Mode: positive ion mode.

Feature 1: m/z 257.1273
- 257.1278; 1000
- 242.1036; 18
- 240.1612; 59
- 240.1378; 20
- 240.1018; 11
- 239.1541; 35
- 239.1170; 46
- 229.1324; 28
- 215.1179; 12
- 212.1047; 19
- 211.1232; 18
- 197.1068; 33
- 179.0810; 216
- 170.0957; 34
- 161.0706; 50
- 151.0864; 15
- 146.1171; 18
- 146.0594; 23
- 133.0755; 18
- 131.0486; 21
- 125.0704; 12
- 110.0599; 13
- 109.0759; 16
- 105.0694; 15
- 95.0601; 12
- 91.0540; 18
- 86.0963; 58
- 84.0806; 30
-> The ion is C15H17N2O2+. It comes off at 153 s.

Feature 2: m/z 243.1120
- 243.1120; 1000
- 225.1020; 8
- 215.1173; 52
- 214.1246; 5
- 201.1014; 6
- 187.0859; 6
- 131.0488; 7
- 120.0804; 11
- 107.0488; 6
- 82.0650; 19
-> The ion is C14H15N2O2+. It comes off at 155 s.

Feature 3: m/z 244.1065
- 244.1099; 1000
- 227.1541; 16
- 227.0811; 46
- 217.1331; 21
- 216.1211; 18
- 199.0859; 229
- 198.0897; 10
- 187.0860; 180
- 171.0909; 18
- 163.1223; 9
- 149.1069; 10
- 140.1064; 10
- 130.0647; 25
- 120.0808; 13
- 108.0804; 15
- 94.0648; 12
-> Unknown. It comes off at 155 s.

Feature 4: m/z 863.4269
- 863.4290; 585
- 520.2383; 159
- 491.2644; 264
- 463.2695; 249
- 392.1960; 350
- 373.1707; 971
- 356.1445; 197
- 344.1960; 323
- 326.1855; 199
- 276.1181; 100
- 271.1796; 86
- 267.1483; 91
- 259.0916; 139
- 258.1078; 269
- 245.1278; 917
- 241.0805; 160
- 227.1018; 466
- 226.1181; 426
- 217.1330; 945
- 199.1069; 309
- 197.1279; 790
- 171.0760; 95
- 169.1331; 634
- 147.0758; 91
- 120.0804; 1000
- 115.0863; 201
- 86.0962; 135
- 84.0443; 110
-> Ion C43H59N8O11+, likely [M+H]+ of C43H58N8O11; structure open. Likely class: Peptidomimetics. It comes off at 155 s.

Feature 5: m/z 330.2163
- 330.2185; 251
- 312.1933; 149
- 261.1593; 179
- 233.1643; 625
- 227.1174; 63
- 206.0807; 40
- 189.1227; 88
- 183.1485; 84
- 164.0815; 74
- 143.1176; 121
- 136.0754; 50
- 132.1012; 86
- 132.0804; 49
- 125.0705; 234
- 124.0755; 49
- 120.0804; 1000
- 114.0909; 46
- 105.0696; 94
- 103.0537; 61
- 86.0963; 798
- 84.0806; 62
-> The ion is C19H28N3O2+. It comes off at 156 s.

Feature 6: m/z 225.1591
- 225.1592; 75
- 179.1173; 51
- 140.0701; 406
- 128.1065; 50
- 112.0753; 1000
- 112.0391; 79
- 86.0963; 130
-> The ion is C12H21N2O2+. It comes off at 159 s.

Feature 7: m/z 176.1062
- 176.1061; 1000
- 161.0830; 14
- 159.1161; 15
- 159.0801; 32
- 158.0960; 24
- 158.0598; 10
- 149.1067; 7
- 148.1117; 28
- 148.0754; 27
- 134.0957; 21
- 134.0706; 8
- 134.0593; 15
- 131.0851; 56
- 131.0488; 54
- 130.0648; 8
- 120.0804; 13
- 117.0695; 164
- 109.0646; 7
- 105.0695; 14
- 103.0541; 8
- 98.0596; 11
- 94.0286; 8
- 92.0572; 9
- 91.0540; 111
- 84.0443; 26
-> Ion C11H14NO+, likely [M+H]+ of C11H13NO; structure open. It comes off at 161 s.

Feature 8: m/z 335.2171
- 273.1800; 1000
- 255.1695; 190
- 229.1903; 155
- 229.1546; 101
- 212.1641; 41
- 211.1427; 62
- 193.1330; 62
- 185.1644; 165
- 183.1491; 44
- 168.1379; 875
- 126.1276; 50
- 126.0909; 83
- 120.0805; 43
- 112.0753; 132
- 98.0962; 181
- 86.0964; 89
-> Ion C15H31N2O6+, likely [M+H]+ of C15H30N2O6; structure open. Likely class: Carboxylic acids and derivatives. It comes off at 162 s.
Possible structures for C15H30N2O6 [M+H]+ (probability): 0.19 CC(CCNC(=O)OCCO)CC(C)(C)CNC(=O)OCCO; 0.11 CC(CNC(=O)OCCO)CC(C)(C)CCNC(=O)OCCO; 0.04 O=C(NCCCCCCCCCNC(=O)OCCO)OCCO (in silico); 0.66 none of these

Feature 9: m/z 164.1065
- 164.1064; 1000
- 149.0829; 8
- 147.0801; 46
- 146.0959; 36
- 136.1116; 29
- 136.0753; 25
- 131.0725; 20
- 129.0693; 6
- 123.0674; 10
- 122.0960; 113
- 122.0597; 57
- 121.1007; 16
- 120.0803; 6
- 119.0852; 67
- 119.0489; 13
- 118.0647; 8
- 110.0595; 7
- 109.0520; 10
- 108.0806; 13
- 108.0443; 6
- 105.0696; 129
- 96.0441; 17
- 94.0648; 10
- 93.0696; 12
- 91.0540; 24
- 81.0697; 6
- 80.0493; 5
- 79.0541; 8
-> The ion is C10H14NO+. It comes off at 163 s.

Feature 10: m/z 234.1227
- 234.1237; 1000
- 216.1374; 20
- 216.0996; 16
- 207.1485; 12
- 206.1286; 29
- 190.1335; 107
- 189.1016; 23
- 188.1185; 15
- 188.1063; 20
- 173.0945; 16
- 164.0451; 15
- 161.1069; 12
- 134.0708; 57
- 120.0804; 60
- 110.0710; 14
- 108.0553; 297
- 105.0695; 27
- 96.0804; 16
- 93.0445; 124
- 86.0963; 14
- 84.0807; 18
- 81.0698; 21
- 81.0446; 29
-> The ion is C12H16N3O2+. It comes off at 167 s.

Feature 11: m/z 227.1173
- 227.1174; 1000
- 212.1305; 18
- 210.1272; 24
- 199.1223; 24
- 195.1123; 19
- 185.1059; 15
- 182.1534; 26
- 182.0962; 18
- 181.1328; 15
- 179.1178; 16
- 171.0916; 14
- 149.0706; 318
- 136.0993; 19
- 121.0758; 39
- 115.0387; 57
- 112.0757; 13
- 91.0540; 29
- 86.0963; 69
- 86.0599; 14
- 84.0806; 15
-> Tentative composition C14H15N2O+. It comes off at 169 s.

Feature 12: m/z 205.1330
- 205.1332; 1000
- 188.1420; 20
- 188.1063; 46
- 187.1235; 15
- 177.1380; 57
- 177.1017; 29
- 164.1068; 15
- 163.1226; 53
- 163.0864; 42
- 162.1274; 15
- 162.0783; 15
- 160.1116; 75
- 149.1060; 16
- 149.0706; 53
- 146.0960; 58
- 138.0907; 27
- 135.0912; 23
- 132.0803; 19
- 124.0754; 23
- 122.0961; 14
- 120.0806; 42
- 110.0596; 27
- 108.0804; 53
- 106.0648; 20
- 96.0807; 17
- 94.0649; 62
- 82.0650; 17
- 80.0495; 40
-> The ion is C12H17N2O+. It comes off at 170 s.

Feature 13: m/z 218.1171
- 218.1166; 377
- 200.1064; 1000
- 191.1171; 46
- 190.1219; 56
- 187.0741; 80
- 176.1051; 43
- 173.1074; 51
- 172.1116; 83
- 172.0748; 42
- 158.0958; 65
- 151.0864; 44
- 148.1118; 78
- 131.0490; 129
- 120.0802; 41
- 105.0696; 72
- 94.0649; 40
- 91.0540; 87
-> Ion C13H16NO2+, likely [M+H]+ of C13H15NO2; structure open. It comes off at 170 s.

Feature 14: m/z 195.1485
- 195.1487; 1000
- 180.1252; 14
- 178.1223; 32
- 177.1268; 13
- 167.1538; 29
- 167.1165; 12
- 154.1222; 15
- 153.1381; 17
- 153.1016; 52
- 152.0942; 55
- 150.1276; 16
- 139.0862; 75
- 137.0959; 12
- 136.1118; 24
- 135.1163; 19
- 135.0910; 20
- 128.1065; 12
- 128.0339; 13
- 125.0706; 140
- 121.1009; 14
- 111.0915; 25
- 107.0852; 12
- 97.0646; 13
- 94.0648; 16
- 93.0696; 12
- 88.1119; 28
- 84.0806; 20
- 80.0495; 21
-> The ion is C11H19N2O+. It comes off at 174 s.

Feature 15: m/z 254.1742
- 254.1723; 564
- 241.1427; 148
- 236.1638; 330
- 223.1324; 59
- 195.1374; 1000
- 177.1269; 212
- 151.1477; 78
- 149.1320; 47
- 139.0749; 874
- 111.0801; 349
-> No annotation. It comes off at 176 s.

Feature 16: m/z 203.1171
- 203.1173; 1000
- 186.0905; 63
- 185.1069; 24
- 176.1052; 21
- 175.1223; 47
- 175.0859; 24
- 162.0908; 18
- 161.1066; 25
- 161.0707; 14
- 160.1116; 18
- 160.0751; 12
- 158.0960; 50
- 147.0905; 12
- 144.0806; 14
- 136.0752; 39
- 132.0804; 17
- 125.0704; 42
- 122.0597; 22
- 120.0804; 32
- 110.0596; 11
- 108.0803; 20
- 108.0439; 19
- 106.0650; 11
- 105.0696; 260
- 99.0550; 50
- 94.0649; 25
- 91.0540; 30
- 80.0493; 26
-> The ion is C12H15N2O+. It comes off at 176 s.

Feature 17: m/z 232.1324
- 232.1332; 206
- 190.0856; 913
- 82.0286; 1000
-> The ion is C14H18NO2+. It comes off at 179 s.

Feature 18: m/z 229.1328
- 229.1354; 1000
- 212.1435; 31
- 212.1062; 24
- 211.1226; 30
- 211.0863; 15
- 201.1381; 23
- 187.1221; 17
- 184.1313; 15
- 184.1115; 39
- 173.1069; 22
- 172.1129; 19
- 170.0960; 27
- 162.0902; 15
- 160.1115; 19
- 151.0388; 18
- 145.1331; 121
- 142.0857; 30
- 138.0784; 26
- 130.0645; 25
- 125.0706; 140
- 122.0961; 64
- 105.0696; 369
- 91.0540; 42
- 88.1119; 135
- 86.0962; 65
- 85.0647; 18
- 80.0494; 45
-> No confident match or formula. It comes off at 181 s.

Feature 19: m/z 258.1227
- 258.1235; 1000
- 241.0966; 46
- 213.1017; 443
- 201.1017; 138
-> The ion is C14H16N3O2+. It comes off at 183 s.

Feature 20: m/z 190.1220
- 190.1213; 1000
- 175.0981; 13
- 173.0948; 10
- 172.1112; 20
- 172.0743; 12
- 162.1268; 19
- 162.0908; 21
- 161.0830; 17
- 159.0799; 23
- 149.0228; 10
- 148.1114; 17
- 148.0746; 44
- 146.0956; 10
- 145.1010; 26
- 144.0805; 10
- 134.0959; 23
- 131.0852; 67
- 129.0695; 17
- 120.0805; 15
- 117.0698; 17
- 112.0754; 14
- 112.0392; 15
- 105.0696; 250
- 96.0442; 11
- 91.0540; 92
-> Ion C12H16NO+, likely [M+H]+ of C12H15NO; structure open. It comes off at 183 s.

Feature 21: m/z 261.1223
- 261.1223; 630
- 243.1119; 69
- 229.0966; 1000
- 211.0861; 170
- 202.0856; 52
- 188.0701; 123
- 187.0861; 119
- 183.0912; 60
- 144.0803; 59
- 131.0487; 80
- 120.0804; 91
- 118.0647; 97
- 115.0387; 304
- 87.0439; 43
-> The ion is C14H17N2O3+. It comes off at 184 s.

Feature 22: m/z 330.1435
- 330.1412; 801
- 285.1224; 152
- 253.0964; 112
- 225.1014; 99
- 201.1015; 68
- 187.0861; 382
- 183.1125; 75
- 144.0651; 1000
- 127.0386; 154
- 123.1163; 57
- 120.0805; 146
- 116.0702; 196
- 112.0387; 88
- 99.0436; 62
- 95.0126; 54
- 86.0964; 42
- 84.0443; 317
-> No annotation. It comes off at 189 s.

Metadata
Species: Homo sapiens
Mass spectrometer: Q Exactive
Preparation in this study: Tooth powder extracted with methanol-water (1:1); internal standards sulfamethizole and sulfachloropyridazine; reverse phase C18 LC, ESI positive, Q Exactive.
Sample metadata: clinical group: no disease reported; material: tooth powder; method: C18 reverse phase, ESI positive, Q Exactive; extract: methanol-water (1:1)
Title: phase2 1000 teeth
